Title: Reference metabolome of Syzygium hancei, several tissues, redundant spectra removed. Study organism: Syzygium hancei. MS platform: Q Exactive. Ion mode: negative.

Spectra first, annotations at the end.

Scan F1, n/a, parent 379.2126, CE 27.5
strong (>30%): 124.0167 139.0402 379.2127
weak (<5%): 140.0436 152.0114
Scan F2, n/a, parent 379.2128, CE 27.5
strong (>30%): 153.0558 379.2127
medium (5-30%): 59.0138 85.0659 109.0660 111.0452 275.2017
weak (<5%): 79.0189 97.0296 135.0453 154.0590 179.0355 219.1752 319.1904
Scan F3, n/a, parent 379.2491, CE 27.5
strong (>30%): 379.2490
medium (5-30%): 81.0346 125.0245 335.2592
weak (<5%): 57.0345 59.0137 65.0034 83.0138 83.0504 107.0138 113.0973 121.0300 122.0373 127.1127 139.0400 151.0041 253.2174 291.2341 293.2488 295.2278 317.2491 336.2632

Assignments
F1 (379.2126): Ion C21H31O6-, likely [M-H]- of C21H32O6; structure open.
Fragment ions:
  379.2127 precursor
  139.0402 C7H7O3-
  124.0167 C6H4O3-•
F2 (379.2128): Ion C21H31O6-, likely [M-H]- of C21H32O6; structure open. Confidence 0.92.
Fragment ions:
  379.2127 precursor
  275.2017 C18H27O2-
  219.1752 C15H23O-
  153.0558 C8H9O3-
  135.0453 C8H7O2-
  111.0452 C6H7O2-
  109.0660 C7H9O-
  85.0659 C5H9O-
  79.0189 C5H3O-
  59.0138 C2H3O2-
F3 (379.2491): The ion is C22H35O5-. Confidence 1.00.
Fragment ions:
  379.2490 precursor
  335.2592 C21H35O3-
  317.2491 C21H33O2-
  295.2278 C18H31O3-
  293.2488 C19H33O2-
  291.2341 C19H31O2-
  253.2174 C16H29O2-
  139.0400 C7H7O3-
  127.1127 C8H15O-
  125.0245 C6H5O3-
  122.0373 C7H6O2-•
  121.0300 C7H5O2-
  113.0973 C7H13O-
  83.0504 C5H7O-
  83.0138 C4H3O2-
  81.0346 C5H5O-
  65.0034 C4HO-
  59.0137 C2H3O2-
  57.0345 C3H5O-
